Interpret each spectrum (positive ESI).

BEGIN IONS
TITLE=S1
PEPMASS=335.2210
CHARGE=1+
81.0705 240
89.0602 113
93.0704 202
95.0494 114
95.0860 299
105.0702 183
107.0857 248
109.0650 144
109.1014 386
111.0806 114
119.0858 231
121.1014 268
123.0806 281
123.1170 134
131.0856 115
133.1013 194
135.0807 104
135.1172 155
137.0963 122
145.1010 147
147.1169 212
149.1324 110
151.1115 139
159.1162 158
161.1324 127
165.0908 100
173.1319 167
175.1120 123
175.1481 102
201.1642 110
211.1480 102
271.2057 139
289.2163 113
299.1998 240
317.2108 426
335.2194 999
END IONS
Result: Unassigned. RT = 607 s

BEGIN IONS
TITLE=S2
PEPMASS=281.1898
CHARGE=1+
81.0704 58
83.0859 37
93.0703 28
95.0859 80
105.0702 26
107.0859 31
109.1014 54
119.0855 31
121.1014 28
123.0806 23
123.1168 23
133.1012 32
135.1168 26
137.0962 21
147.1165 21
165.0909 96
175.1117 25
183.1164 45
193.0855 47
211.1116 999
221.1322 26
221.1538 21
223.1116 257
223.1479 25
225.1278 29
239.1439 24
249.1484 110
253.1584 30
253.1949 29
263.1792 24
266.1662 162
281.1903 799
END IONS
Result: Composition C20H25O+; not identified further. (p = 1.00). RT = 599 s.
Annotated peaks: 81.0704 = C6H9+ | 95.0859 = C7H11+ | 109.1014 = C8H13+ | 183.1164 = C14H15+ (loss of C6H10O) | 211.1116 = C15H15O+ (loss of C5H10) | 223.1116 = C16H15O+ (loss of C4H10) | 266.1662 = C19H22O+• | 281.1903 = precursor

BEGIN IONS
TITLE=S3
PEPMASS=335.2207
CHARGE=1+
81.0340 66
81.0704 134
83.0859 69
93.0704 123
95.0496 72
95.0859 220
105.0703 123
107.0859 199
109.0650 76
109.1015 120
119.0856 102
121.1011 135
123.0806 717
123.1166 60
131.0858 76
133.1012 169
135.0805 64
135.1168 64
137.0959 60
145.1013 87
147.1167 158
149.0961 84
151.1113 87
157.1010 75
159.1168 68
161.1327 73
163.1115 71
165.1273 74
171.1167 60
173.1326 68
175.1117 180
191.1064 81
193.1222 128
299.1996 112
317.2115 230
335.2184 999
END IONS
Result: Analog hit: 6-Oxocativic acid | CC1=CC(=O)C2C(C)(C)CCCC2(C)C1CCC(C)CC(=O)O | [M+H]+ | delta +13.9793 | +O -H2. Likely C20H30O4, observed as [M+H]+. Treat the relationship as a lead only. RT = 600 s.
Annotated peaks: 81.0704 = C6H9+ | 83.0859 = C6H11+ | 93.0704 = C7H9+ | 95.0496 = C6H7O+ | 95.0859 = C7H11+ | 105.0703 = C8H9+ | 107.0859 = C8H11+ | 109.0650 = C7H9O+ | 109.1015 = C8H13+ | 119.0856 = C9H11+ | 121.1011 = C9H13+ | 123.0806 = C8H11O+ | 123.1166 = C9H15+ | 131.0858 = C10H11+ | 133.1012 = C10H13+ | 135.0805 = C9H11O+ | 135.1168 = C10H15+ | 137.0959 = C9H13O+ | 145.1013 = C11H13+ | 147.1167 = C11H15+ | 149.0961 = C10H13O+ | 151.1113 = C10H15O+ | 159.1168 = C12H15+ | 161.1327 = C12H17+ | 163.1115 = C11H15O+ | 165.1273 = C11H17O+ | 173.1326 = C13H17+ | 175.1117 = C12H15O+ | 191.1064 = C12H15O2+ | 193.1222 = C12H17O2+ | 317.2115 = C20H29O3+ (loss of H2O) | 335.2184 = precursor

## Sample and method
Source given for the study: environmental samples
MS platform: Q Exactive
Study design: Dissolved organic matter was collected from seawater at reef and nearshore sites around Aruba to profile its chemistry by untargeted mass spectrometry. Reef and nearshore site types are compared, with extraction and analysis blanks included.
Method: C18 reverse phase, Q Exactive
Depth (m): 10
Extract: solid phase extraction (PPL), methanol elution
Material: seawater dissolved organic matter
Setting: nearshore
Title: DOM samples from Aruba 2019
